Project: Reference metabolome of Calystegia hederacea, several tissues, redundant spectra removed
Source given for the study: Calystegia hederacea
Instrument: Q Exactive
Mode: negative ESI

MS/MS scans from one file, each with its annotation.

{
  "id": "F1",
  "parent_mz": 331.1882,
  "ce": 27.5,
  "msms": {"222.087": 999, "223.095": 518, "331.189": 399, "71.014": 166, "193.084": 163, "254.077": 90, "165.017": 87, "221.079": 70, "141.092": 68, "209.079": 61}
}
Unassigned.

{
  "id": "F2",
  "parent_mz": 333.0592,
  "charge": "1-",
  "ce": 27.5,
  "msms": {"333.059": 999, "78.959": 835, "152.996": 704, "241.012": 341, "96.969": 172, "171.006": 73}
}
Ion C9H18O11P-, likely [M-H]- of C9H19O11P; structure open. Class: Glycerophospholipids. (p = 0.99).
Peak assignments: 78.959 = O3P-; 96.969 = H2O4P-; 152.996 = C3H6O5P-; 171.006 = C3H8O6P-; 241.012 = C6H10O8P- (C3H8O3 lost); 333.059 = C9H18O11P- precursor
Possible structures for C9H19O11P [M-H]- (probability): Glycerylphosphoinositol, O=P(O)(OCC(O)CO)OC1C(O)C(O)C(O)C(O)C1O, p=0.49; O=P(O)(OCC(O)CO)OC1OC(CO)C(O)C(O)C1O, p=0.07; O=P(O)(OC(CO)CO)OC1C(O)C(O)C(O)C(O)C1O (in silico), p=0.03; something else, p=0.41

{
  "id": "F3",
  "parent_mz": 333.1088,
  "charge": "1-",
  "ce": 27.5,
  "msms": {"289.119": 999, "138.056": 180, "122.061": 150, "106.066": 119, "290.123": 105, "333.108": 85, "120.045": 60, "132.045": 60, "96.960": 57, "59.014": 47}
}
Ion C16H17N2O6-, likely [M-H]- of C16H18N2O6; structure open. (p = 0.96).
Peak assignments: 59.014 = C2H3O2-; 106.066 = C7H8N-; 120.045 = C7H6NO-; 122.061 = C7H8NO-; 132.045 = C8H6NO-; 138.056 = C7H8NO2-; 289.119 = C15H17N2O4- (CO2 lost); 333.108 = C16H17N2O6- precursor

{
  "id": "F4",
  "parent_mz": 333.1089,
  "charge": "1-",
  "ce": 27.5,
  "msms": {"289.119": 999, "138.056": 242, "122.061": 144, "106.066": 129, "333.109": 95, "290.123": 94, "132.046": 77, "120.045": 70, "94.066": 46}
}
Ion C16H17N2O6-, likely [M-H]- of C16H18N2O6; structure open. (p = 0.98).
Peak assignments: 94.066 = C6H8N-; 106.066 = C7H8N-; 120.045 = C7H6NO-; 122.061 = C7H8NO-; 132.046 = C8H6NO-; 138.056 = C7H8NO2-; 289.119 = C15H17N2O4- (CO2 lost); 333.109 = C16H17N2O6- precursor

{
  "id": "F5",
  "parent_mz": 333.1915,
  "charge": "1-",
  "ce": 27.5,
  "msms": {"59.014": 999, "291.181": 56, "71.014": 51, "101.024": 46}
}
Ion C16H29O7-, likely [M-H]- of C16H30O7; structure open. Class: Fatty Acyls. (p = 0.95).
Peak assignments: 59.014 = C2H3O2-; 71.014 = C3H3O2-; 101.024 = C4H5O3-; 291.181 = C14H27O6- (C2H2O lost)

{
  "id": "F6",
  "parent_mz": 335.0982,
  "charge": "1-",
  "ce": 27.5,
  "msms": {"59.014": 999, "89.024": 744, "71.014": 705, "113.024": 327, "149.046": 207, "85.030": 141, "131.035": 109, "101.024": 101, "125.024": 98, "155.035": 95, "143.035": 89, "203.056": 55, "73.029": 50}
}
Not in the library, but it fragments like 2-methylidene-4-[(2R,3R,4S,5S,6R)-3,4,5-trihydroxy-6-(hydroxymethyl)oxan-2-yl]oxybutanoic acid (C=C(CCOC1OC(CO)C(O)C(O)C1O)C(=O)O) offset by +58.0055 = +C2H2O2. So [M-H]- of C13H20O10. The link is tentative.
Peak assignments: 59.014 = C2H3O2-; 71.014 = C3H3O2-; 73.029 = C3H5O2-; 85.030 = C4H5O2-; 89.024 = C3H5O3-; 101.024 = C4H5O3-; 113.024 = C5H5O3-; 131.035 = C5H7O4-; 143.035 = C6H7O4-; 155.035 = C7H7O4-

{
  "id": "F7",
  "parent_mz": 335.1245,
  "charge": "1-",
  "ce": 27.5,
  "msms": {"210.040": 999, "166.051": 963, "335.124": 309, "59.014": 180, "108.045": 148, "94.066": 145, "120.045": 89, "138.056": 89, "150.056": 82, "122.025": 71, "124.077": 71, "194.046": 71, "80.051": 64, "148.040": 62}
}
The ion is C16H19N2O6-. (p = 0.93).
Peak assignments: 59.014 = C2H3O2-; 80.051 = C5H6N-; 94.066 = C6H8N-; 108.045 = C6H6NO-; 120.045 = C7H6NO-; 122.025 = C6H4NO2-; 124.077 = C7H10NO-; 138.056 = C7H8NO2-; 148.040 = C8H6NO2-; 150.056 = C8H8NO2-; 166.051 = C8H8NO3-; 194.046 = C9H8NO4-; 210.040 = C9H8NO5-; 335.124 = C16H19N2O6- precursor

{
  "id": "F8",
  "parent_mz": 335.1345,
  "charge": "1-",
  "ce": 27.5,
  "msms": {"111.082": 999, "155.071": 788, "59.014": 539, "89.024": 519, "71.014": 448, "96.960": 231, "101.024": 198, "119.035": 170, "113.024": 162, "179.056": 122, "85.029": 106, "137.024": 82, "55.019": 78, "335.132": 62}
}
The ion is C14H23O9-. (p = 1.00).
Peak assignments: 55.019 = C3H3O-; 59.014 = C2H3O2-; 71.014 = C3H3O2-; 85.029 = C4H5O2-; 89.024 = C3H5O3-; 101.024 = C4H5O3-; 111.082 = C7H11O-; 113.024 = C5H5O3-; 119.035 = C4H7O4-; 137.024 = C7H5O3-; 155.071 = C8H11O3-; 179.056 = C6H11O6-; 335.132 = C14H23O9- precursor

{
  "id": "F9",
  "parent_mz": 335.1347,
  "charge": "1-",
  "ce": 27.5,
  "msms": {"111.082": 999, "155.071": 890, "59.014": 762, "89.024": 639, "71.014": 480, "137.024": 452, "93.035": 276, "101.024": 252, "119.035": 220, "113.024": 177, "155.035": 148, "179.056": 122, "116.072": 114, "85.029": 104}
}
The ion is C14H23O9-. (p = 1.00).
Peak assignments: 59.014 = C2H3O2-; 71.014 = C3H3O2-; 85.029 = C4H5O2-; 89.024 = C3H5O3-; 93.035 = C6H5O-; 101.024 = C4H5O3-; 111.082 = C7H11O-; 113.024 = C5H5O3-; 119.035 = C4H7O4-; 137.024 = C7H5O3-; 155.035 = C7H7O4-; 155.071 = C8H11O3-; 179.056 = C6H11O6-

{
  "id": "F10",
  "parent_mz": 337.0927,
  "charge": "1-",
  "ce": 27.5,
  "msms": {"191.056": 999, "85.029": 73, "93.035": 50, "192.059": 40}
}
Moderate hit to 1,3,4-trihydroxy-5-[(E)-3-(4-hydroxyphenyl)prop-2-enoyl]oxycyclohexane-1-carboxylic acid, O=C(C=Cc1ccc(O)cc1)OC1CC(O)(C(=O)O)CC(O)C1O; C16H18O8 as [M-H]-. The formula is firmer than the structure. Belongs to Organooxygen compounds.
Peak assignments: 93.035 = C6H5O-; 191.056 = C7H11O6-

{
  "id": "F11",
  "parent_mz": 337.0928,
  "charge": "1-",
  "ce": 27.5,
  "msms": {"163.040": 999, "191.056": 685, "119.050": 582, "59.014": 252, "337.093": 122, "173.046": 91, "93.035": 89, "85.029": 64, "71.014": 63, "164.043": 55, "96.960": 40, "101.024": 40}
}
[M-H]- of 1,3,4-trihydroxy-5-[(E)-3-(4-hydroxyphenyl)prop-2-enoyl]oxycyclohexane-1-carboxylic acid (C16H18O8); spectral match. O=C(C=Cc1ccc(O)cc1)OC1CC(O)(C(=O)O)CC(O)C1O.
Peak assignments: 85.029 = C4H5O2-; 93.035 = C6H5O- (*c1ccc(O)cc1); 119.050 = C8H7O- (*C=Cc1ccc(O)cc1); 163.040 = C9H7O3- coumarate; 173.046 = C7H9O5- (*C1CC(O)(C(=O)O)CC(O)C1O); 191.056 = C7H11O6- quinate; 337.093 = C16H17O8- precursor

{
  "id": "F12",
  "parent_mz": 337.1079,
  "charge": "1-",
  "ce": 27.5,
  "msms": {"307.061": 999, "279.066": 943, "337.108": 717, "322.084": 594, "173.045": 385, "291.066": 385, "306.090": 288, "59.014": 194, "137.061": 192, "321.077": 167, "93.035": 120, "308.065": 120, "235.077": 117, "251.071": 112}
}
Ion C20H17O5-, likely [M-H]- of C20H18O5; structure open. (p = 0.96).
Peak assignments: 59.014 = C2H3O2-; 93.035 = C6H5O-; 137.061 = C8H9O2-; 173.045 = C7H9O5-; 235.077 = C16H11O2-; 251.071 = C16H11O3- (C4H6O2 lost); 291.066 = C18H11O4- (C2H6O lost); 306.090 = C19H14O4-•; 307.061 = C18H11O5- (C2H6 lost); 321.077 = C19H13O5- (CH4 lost); 337.108 = C20H17O5- precursor

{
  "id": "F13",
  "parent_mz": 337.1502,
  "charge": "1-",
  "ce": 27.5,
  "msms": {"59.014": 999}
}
The ion is C14H25O9-. (p = 0.99).
Peak assignments: 59.014 = C2H3O2-

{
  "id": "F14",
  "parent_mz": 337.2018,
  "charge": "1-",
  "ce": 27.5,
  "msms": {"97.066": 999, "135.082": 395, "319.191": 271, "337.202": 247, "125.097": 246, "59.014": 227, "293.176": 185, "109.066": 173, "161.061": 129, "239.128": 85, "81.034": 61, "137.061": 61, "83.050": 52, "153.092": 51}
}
Ion C19H29O5-, likely [M-H]- of C19H30O5; structure open. (p = 0.98).
Peak assignments: 59.014 = C2H3O2-; 81.034 = C5H5O-; 83.050 = C5H7O-; 97.066 = C6H9O-; 109.066 = C7H9O-; 125.097 = C8H13O-; 135.082 = C9H11O-; 137.061 = C8H9O2-; 153.092 = C9H13O2-; 161.061 = C10H9O2-; 293.176 = C17H25O4- (C2H4O lost); 337.202 = C19H29O5- precursor

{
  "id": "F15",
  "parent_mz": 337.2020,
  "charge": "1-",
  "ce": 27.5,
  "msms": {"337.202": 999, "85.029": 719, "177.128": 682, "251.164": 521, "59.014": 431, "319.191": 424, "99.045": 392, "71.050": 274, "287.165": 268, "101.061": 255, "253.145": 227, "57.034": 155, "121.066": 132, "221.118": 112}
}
The ion is C19H29O5-. (p = 1.00).
Peak assignments: 57.034 = C3H5O-; 59.014 = C2H3O2-; 71.050 = C4H7O-; 85.029 = C4H5O2-; 99.045 = C5H7O2-; 101.061 = C5H9O2-; 121.066 = C8H9O-; 177.128 = C12H17O-; 221.118 = C13H17O3-; 253.145 = C14H21O4- (C5H8O lost); 319.191 = C19H27O4- (H2O lost); 337.202 = C19H29O5- precursor

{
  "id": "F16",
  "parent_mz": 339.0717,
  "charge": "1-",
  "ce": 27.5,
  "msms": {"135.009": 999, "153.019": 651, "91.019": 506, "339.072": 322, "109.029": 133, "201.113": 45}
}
Ion C15H15O9-, likely [M-H]- of C15H16O9; structure open. (p = 0.98).
Peak assignments: 109.029 = C6H5O2-; 153.019 = C7H5O4-; 339.072 = C15H15O9- precursor

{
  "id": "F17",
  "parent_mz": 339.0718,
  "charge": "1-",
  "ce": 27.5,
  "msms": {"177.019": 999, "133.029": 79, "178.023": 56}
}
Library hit: Esculin; C15H16O9; [M-H]-; O=c1ccc2cc(OC3OC(CO)C(O)C(O)C3O)c(O)cc2o1. Could also be Cichoriin (O=c1ccc2cc(O)c(OC3OC(CO)C(O)C(O)C3O)cc2o1).
Peak assignments: 133.029 = C8H5O2-; 177.019 = C9H5O4-

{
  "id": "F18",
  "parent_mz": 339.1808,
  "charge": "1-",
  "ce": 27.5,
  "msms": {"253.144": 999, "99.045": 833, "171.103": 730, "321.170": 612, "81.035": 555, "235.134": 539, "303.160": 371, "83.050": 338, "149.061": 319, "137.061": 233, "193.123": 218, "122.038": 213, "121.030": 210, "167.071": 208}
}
The ion is C18H27O6-. (p = 1.00).
Peak assignments: 81.035 = C5H5O-; 83.050 = C5H7O-; 99.045 = C5H7O2-; 121.030 = C7H5O2-; 122.038 = C7H6O2-•; 137.061 = C8H9O2-; 149.061 = C9H9O2-; 167.071 = C9H11O3-; 171.103 = C9H15O3-; 193.123 = C12H17O2-; 235.134 = C14H19O3-; 253.144 = C14H21O4- (C4H6O2 lost)

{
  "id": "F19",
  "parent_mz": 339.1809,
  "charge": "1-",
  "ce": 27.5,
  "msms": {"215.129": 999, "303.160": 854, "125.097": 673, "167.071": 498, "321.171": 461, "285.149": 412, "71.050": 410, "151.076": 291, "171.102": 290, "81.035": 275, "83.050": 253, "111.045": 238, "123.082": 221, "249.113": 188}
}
The ion is C18H27O6-. (p = 1.00).
Peak assignments: 71.050 = C4H7O-; 81.035 = C5H5O-; 83.050 = C5H7O-; 111.045 = C6H7O2-; 123.082 = C8H11O-; 125.097 = C8H13O-; 151.076 = C9H11O2-; 167.071 = C9H11O3-; 171.102 = C9H15O3-; 215.129 = C11H19O4-; 285.149 = C18H21O3- (3 H2O lost); 303.160 = C18H23O4- (2 H2O lost); 321.171 = C18H25O5- (H2O lost)

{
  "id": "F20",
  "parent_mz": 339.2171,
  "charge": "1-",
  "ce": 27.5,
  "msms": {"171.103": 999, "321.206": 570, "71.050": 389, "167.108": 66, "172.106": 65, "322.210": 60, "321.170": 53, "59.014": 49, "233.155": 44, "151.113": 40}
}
Ion C19H31O5-, likely [M-H]- of C19H32O5; structure open. Class: Fatty Acyls. (p = 0.98).
Peak assignments: 59.014 = C2H3O2-; 71.050 = C4H7O-; 151.113 = C10H15O-; 167.108 = C10H15O2-; 171.103 = C9H15O3-; 233.155 = C15H21O2-

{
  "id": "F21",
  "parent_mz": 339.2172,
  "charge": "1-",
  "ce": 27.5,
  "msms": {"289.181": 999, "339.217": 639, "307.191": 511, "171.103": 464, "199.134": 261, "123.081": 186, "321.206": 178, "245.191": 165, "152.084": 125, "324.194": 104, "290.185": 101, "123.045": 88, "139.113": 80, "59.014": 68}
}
Ion C19H31O5-, likely [M-H]- of C19H32O5; structure open. (p = 0.98).
Peak assignments: 59.014 = C2H3O2-; 123.045 = C7H7O2-; 123.081 = C8H11O-; 139.113 = C9H15O-; 152.084 = C9H12O2-•; 171.103 = C9H15O3-; 199.134 = C11H19O3-; 289.181 = C18H25O3- (CH6O2 lost); 307.191 = C18H27O4- (CH4O lost); 339.217 = C19H31O5- precursor

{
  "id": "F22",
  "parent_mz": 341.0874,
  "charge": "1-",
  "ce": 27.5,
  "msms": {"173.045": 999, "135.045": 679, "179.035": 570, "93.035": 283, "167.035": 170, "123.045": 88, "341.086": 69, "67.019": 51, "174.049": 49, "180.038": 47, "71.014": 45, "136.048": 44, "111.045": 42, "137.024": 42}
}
Ion C15H17O9-, likely [M-H]- of C15H18O9; structure open. (p = 0.96).
Peak assignments: 67.019 = C4H3O-; 71.014 = C3H3O2-; 93.035 = C6H5O-; 111.045 = C6H7O2-; 123.045 = C7H7O2-; 135.045 = C8H7O2-; 137.024 = C7H5O3-; 167.035 = C8H7O4-; 173.045 = C7H9O5-; 179.035 = C9H7O4-; 341.086 = C15H17O9- precursor

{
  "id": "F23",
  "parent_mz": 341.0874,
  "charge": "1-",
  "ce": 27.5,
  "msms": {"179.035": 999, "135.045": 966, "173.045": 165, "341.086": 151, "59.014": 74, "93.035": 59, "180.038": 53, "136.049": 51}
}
Ion C15H17O9-, likely [M-H]- of C15H18O9; structure open. (p = 0.95).
Peak assignments: 59.014 = C2H3O2-; 93.035 = C6H5O-; 135.045 = C8H7O2-; 173.045 = C7H9O5-; 179.035 = C9H7O4-; 341.086 = C15H17O9- precursor

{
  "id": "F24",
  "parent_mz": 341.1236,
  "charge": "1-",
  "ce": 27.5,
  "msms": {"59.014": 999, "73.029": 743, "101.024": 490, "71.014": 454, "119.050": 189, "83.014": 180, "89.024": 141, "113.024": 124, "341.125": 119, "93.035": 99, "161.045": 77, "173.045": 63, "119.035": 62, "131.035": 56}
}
Ion C16H21O8-, likely [M-H]- of C16H22O8; structure open. Class: Organooxygen compounds. (p = 0.97).
Peak assignments: 59.014 = C2H3O2-; 71.014 = C3H3O2-; 73.029 = C3H5O2-; 83.014 = C4H3O2-; 89.024 = C3H5O3-; 93.035 = C6H5O-; 101.024 = C4H5O3-; 113.024 = C5H5O3-; 119.035 = C4H7O4-; 119.050 = C8H7O-; 131.035 = C5H7O4-; 161.045 = C6H9O5-; 173.045 = C7H9O5-; 341.125 = C16H21O8- precursor

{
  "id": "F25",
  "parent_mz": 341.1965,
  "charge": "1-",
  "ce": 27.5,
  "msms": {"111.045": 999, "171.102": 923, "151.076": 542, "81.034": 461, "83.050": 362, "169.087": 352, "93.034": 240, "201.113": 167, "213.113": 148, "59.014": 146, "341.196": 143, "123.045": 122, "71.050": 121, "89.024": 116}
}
The ion is C18H29O6-. (p = 1.00).
Peak assignments: 59.014 = C2H3O2-; 71.050 = C4H7O-; 81.034 = C5H5O-; 83.050 = C5H7O-; 89.024 = C3H5O3-; 93.034 = C6H5O-; 111.045 = C6H7O2-; 123.045 = C7H7O2-; 151.076 = C9H11O2-; 169.087 = C9H13O3-; 171.102 = C9H15O3-; 201.113 = C10H17O4-; 341.196 = C18H29O6- precursor

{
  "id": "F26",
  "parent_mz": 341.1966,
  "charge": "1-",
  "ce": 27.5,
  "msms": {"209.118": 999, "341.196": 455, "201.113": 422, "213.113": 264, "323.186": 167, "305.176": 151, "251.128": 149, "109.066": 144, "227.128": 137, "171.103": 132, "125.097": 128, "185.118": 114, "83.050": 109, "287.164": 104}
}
Ion C18H29O6-, likely [M-H]- of C18H30O6; structure open. (p = 0.98).
Peak assignments: 83.050 = C5H7O-; 109.066 = C7H9O-; 125.097 = C8H13O-; 171.103 = C9H15O3-; 185.118 = C10H17O3-; 201.113 = C10H17O4-; 209.118 = C12H17O3-; 213.113 = C11H17O4-; 305.176 = C18H25O4- (2 H2O lost); 323.186 = C18H27O5- (H2O lost); 341.196 = C18H29O6- precursor

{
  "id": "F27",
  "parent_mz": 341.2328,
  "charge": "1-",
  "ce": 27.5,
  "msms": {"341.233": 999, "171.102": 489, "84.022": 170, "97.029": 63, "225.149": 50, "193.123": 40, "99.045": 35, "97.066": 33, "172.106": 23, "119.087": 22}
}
Ion C19H33O5-, likely [M-H]- of C19H34O5; structure open. (p = 0.99).
Peak assignments: 97.029 = C5H5O2-; 97.066 = C6H9O-; 99.045 = C5H7O2-; 119.087 = C9H11-; 171.102 = C9H15O3-; 193.123 = C12H17O2-; 225.149 = C13H21O3-; 341.233 = C19H33O5- precursor

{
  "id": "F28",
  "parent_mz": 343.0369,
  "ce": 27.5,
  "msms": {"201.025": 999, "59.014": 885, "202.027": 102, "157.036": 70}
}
No annotation.

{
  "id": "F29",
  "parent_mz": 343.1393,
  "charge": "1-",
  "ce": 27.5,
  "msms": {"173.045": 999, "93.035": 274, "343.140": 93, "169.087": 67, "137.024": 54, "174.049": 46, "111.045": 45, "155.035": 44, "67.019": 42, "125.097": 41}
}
Ion C16H23O8-, likely [M-H]- of C16H24O8; structure open. (p = 0.95).
Peak assignments: 67.019 = C4H3O-; 93.035 = C6H5O-; 111.045 = C6H7O2-; 125.097 = C8H13O-; 137.024 = C7H5O3-; 155.035 = C7H7O4-; 169.087 = C9H13O3-; 173.045 = C7H9O5-; 343.140 = C16H23O8- precursor

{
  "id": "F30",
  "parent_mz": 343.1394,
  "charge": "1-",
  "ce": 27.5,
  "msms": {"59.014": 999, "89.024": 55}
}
Ion C16H23O8-, likely [M-H]- of C16H24O8; structure open. (p = 0.91).
Peak assignments: 59.014 = C2H3O2-; 89.024 = C3H5O3-

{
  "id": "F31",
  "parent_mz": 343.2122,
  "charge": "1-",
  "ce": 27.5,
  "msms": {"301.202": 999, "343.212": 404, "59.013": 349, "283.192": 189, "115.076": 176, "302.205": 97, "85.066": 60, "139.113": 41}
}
The ion is C18H31O6-. (p = 1.00).
Peak assignments: 59.013 = C2H3O2-; 85.066 = C5H9O-; 115.076 = C6H11O2-; 139.113 = C9H15O-; 283.192 = C16H27O4- (C2H4O2 lost); 301.202 = C16H29O5- (C2H2O lost); 343.212 = C18H31O6- precursor

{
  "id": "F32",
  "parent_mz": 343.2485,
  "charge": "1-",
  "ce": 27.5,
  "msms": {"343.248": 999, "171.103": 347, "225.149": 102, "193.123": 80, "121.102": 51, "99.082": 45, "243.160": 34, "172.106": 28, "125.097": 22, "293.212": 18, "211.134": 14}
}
Ion C19H35O5-, likely [M-H]- of C19H36O5; structure open. Class: Fatty Acyls. (p = 0.99).
Peak assignments: 99.082 = C6H11O-; 121.102 = C9H13-; 125.097 = C8H13O-; 171.103 = C9H15O3-; 211.134 = C12H19O3-; 225.149 = C13H21O3-; 243.160 = C13H23O4-; 343.248 = C19H35O5- precursor
Possible structures for C19H36O5 [M-H]- (probability): 9,13-dihydroxy-12-methoxyoctadec-10-enoic acid, CCCCCC(O)C(C=CC(O)CCCCCCCC(=O)O)OC, p=0.30; 9,13-dihydroxy-10-methoxyoctadec-11-enoic acid, CCCCCC(O)C=CC(OC)C(O)CCCCCCCC(=O)O, p=0.05; 12,13-dihydroxy-11-methoxy-9-octadecenoic acid, CCCCCC(O)C(O)C(C=CCCCCCCCC(=O)O)OC, p=0.04; something else, p=0.61

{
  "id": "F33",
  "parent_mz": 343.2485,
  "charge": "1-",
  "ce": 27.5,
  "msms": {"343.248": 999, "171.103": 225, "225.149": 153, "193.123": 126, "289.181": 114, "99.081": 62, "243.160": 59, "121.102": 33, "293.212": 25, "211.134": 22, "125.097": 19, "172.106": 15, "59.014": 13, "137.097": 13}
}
Ion C19H35O5-, likely [M-H]- of C19H36O5; structure open. Class: Fatty Acyls. (p = 0.98).
Peak assignments: 59.014 = C2H3O2-; 99.081 = C6H11O-; 121.102 = C9H13-; 125.097 = C8H13O-; 137.097 = C9H13O-; 171.103 = C9H15O3-; 211.134 = C12H19O3-; 225.149 = C13H21O3-; 293.212 = C18H29O3- (CH6O2 lost); 343.248 = C19H35O5- precursor
Possible structures for C19H36O5 [M-H]- (probability): 9,13-dihydroxy-12-methoxyoctadec-10-enoic acid, CCCCCC(O)C(C=CC(O)CCCCCCCC(=O)O)OC, p=0.30; 9,13-dihydroxy-10-methoxyoctadec-11-enoic acid, CCCCCC(O)C=CC(OC)C(O)CCCCCCCC(=O)O, p=0.05; 12,13-dihydroxy-11-methoxy-9-octadecenoic acid, CCCCCC(O)C(O)C(C=CCCCCCCCC(=O)O)OC, p=0.04; something else, p=0.61
